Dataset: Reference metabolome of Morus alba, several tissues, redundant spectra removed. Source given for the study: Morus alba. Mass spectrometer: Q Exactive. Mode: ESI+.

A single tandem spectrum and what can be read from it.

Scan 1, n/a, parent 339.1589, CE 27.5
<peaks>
67.055,149 <C5H7+>
79.055,108 <C6H7+>
81.071,172 <C6H9+>
93.070,96 <C7H9+>
95.086,136 <C7H11+>
107.049,999 <C7H7O+>
107.086,64 <C8H11+>
109.102,75 <C8H13+>
121.101,71 <C9H13+>
181.049,182 <C9H9O4+>
233.117,388 <C14H17O3+>
247.206,110
283.169,70 <C19H23O2+ (loss of C2O2)>
339.159,138 <precursor>
</peaks>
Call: Composition C21H23O4+; not identified further. Confidence 0.99.
